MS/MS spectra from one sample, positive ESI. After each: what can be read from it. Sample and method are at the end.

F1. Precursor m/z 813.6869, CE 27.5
184.0741  100.00% (C5H15NO4P+), 86.0967  3.59%
-> C47H94N2O6P+; most likely C47H93N2O6P as [M+H]+. No structure assigned. Likely class: Sphingolipids. Confidence 0.99. Eluted at 15.8 min.

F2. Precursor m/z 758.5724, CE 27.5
184.0740  100.00% (C5H15NO4P+), 91.9531  4.29%, 86.0967  4.11% (C5H12N+)
-> Fragments are those of a phosphatidylcholine. Mass fits PC 34:2, C42H80NO8P, as [M+H]+. Eluted at 15.8 min.

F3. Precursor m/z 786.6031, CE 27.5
184.0739  100.00% (C5H15NO4P+), 91.9527  3.40%, 86.0967  3.46%
-> Fragments are those of a phosphatidylcholine. Mass fits PC 36:2, C44H84NO8P, as [M+H]+. Eluted at 15.9 min.

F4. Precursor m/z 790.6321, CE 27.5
185.0779  8.81%, 184.0739  100.00% (C5H15NO4P+), 91.9506  5.57%
-> phosphatidylcholine; PC 36:0; C44H88NO8P; [M+H]+. Eluted at 16.0 min.

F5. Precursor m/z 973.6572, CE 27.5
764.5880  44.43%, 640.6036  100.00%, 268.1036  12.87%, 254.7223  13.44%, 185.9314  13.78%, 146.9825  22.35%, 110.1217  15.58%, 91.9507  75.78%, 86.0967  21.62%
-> Unassigned. Eluted at 16.0 min.

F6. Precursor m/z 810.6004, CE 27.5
184.0740  100.00% (C5H15NO4P+), 146.9825  10.35%, 91.9525  8.88%, 86.0968  8.63% (C5H12N+), 85.1015  6.45% (C6H13+), 71.0858  12.32% (C5H11+), 57.0705  9.42% (C4H9+), 57.0339  4.32% (C3H5O+)
-> C46H85NO8P+; most likely C46H84NO8P as [M+H]+. No structure assigned. Likely class: Glycerophospholipids. Confidence 0.92. Eluted at 16.1 min.

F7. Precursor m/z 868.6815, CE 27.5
868.6884  33.76% (C50H95NO8P+ (precursor)), 458.7868  3.27%, 184.0739  100.00% (C5H15NO4P+), 176.8217  3.59%, 91.9529  12.78%, 86.0967  5.09% (C5H12N+)
-> PC 42:3, C50H94NO8P, [M+H]+; phosphatidylcholine by its class-specific fragments. Eluted at 16.1 min.

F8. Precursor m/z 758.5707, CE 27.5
339.2915  6.56% (C21H39O3+), 184.0740  100.00% (C5H15NO4P+), 91.9530  3.88%
-> phosphatidylcholine; PC 34:2; C42H80NO8P; [M+H]+. Eluted at 16.2 min.

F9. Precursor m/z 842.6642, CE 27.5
184.0740  100.00% (C5H15NO4P+), 91.9525  12.18%, 86.0967  3.11%
-> phosphatidylcholine; PC 40:2; C48H92NO8P; [M+H]+. Eluted at 16.2 min.

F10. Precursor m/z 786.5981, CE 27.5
184.0740  100.00% (C5H15NO4P+), 86.0967  3.37%
-> phosphatidylcholine; PC 36:2; C44H84NO8P; [M+H]+. Sum composition; the individual chains are not resolved. Eluted at 16.3 min.

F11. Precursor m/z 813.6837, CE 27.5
184.0740  100.00% (C5H15NO4P+), 91.9493  3.49%, 86.0967  4.30% (C5H12N+)
-> Fragments are those of a sphingomyelin. Mass fits SM 42:2;O2, C47H93N2O6P, as [M+H]+. Only the total of carbons and double bonds is known. Eluted at 16.5 min.

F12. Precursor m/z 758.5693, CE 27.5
184.0740  100.00% (C5H15NO4P+), 91.9512  6.53%, 86.0966  3.61%
-> Lipid: PC 34:2 (C42H80NO8P, [M+H]+). Eluted at 16.6 min.

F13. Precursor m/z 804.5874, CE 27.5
804.5880  15.36% (C47H83NO7P+ (precursor)), 186.0780  4.59%, 185.0775  16.37%, 184.0739  100.00% (C5H15NO4P+), 167.9806  3.53%, 91.9524  7.73%, 86.0966  4.96% (C5H12N+)
-> Composition C47H83NO7P+; not identified further. Confidence 0.98. Eluted at 16.6 min.

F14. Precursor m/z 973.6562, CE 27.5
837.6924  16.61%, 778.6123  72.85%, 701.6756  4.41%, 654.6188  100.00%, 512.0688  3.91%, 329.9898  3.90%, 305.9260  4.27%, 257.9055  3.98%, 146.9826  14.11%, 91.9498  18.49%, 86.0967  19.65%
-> No annotation. Eluted at 16.7 min.

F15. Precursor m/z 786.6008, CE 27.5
184.0740  100.00% (C5H15NO4P+), 86.0967  4.49% (C5H12N+)
-> Fragments are those of a phosphatidylcholine. Mass fits PC 36:2, C44H84NO8P, as [M+H]+. Eluted at 16.7 min.

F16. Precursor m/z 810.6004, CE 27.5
669.6110  3.23%, 627.5324  4.28%, 571.5961  3.07%, 184.0740  100.00% (C5H15NO4P+), 146.9825  7.71%, 91.9510  10.46%, 86.0968  7.71% (C5H12N+), 85.1015  7.89% (C6H13+), 71.0859  11.38% (C5H11+), 57.0703  9.75% (C4H9+), 57.0340  4.86% (C3H5O+)
-> C46H85NO8P+; most likely C46H84NO8P as [M+H]+. No structure assigned. Confidence 0.92. Eluted at 16.8 min.

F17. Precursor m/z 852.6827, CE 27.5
184.0740  100.00% (C5H15NO4P+), 91.9507  9.67%, 86.0966  3.76%
-> Lipid: PC O-42:4 (C50H94NO7P, [M+H]+). Eluted at 16.9 min.

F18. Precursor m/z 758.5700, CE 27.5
184.0740  100.00% (C5H15NO4P+), 91.9539  6.05%, 86.0968  4.20% (C5H12N+)
-> Lipid: PC 34:2 (C42H80NO8P, [M+H]+). Eluted at 17.0 min.

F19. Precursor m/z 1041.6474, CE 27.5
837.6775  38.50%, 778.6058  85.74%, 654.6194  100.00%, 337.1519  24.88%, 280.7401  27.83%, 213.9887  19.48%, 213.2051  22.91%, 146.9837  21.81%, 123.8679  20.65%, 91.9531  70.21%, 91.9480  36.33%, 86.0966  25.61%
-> No confident match or formula. Eluted at 17.1 min.

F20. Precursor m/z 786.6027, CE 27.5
184.0740  100.00% (C5H15NO4P+), 91.9528  4.80%, 57.0704  3.35%
-> Fragments are those of a phosphatidylcholine. Mass fits PC 36:2, C44H84NO8P, as [M+H]+. Eluted at 17.1 min.

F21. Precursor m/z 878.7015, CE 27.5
834.5565  5.39%, 392.1206  4.64%, 380.0069  4.52%, 184.0740  100.00% (C5H15NO4P+), 144.8638  4.68%, 91.9543  7.06%, 91.9483  8.16%, 86.0967  4.64% (C5H12N+), 66.9729  3.34%
-> Lipid: PC O-44:5 (C52H96NO7P, [M+H]+). Eluted at 17.1 min.

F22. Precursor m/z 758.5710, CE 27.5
184.0739  100.00% (C5H15NO4P+), 91.9507  8.95%, 86.0967  5.12% (C5H12N+)
-> [M+H]+ of PC 34:2, C42H80NO8P (rule-based lipid annotation). Eluted at 17.4 min.

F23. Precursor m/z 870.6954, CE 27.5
184.0740  100.00% (C5H15NO4P+), 86.0968  3.37%
-> PC 42:2, C50H96NO8P, [M+H]+; phosphatidylcholine by its class-specific fragments. Sum composition; the individual chains are not resolved. Eluted at 17.4 min.

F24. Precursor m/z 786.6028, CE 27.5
489.3938  5.66% (C31H53O4+), 395.3543  7.02% (C25H47O3+), 184.0740  100.00% (C5H15NO4P+), 135.1172  3.33%, 91.9511  7.49%, 86.0968  4.81% (C5H12N+)
-> PC 36:2, C44H84NO8P, [M+H]+; phosphatidylcholine by its class-specific fragments. Eluted at 17.5 min.

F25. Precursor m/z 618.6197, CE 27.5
282.2800  16.69% (C18H36NO+), 264.2694  100.00% (C18H34N+), 252.2693  13.24% (C17H34N+), 250.2535  16.86% (C17H32N+)
-> Fragments are those of a ceramide. Mass fits Cer 18:1;O2/23:0, C41H81NO3, as [M+H-H2O]+. Eluted at 17.5 min.

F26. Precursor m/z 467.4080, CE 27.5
467.4112  65.77% (C29H55O4+ (precursor)), 211.2063  22.79% (C14H27O+), 183.1751  38.06% (C12H23O+), 165.1642  4.82% (C12H21+), 137.1333  6.82% (C10H17+), 123.1173  24.32% (C9H15+), 111.1173  11.18% (C8H15+), 109.1017  65.97% (C8H13+), 97.1016  19.98% (C7H13+), 95.0859  94.29% (C7H11+), 85.1015  61.33% (C6H13+), 83.0858  29.13% (C6H11+), 81.0702  40.33% (C6H9+), 71.0859  82.96% (C5H11+), 69.0702  19.40% (C5H9+), 67.0546  19.48% (C5H7+), 57.0704  100.00% (C4H9+), 55.0547  5.23% (C4H7+)
-> Tentative composition C29H55O4+. Eluted at 17.6 min.

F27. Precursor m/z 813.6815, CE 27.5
801.3320  4.23%, 506.9086  3.65%, 445.1619  4.12%, 184.0739  100.00% (C5H15NO4P+), 95.0861  3.45%, 91.9542  7.54%, 91.9483  6.22%
-> SM 42:2;O2, C47H93N2O6P, [M+H]+; sphingomyelin by its class-specific fragments. Eluted at 17.8 min.

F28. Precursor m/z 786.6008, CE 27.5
569.4588  7.97%, 439.3797  23.43% (C27H51O4+), 257.2129  3.90%, 184.0739  100.00% (C5H15NO4P+), 183.1752  15.81% (C12H23O+), 109.1015  9.20% (C8H13+), 95.0858  14.95% (C7H11+), 91.9520  7.90%, 85.1015  6.80% (C6H13+), 83.0858  4.76% (C6H11+), 81.0703  5.03% (C6H9+), 71.0858  4.72% (C5H11+), 67.0545  5.27% (C5H7+), 57.0705  10.94% (C4H9+)
-> Composition C44H85NO8P+; not identified further. Confidence 0.91. Eluted at 17.9 min.

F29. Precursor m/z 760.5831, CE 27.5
185.0775  3.45%, 184.0741  100.00% (C5H15NO4P+), 91.9509  12.61%, 86.0966  3.49%
-> Lipid: PC 34:1 (C42H82NO8P, [M+H]+). Eluted at 18.0 min.

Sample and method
Acquired on: Thermo Q Exactive Orbitrap
Run type: pooled QC
Run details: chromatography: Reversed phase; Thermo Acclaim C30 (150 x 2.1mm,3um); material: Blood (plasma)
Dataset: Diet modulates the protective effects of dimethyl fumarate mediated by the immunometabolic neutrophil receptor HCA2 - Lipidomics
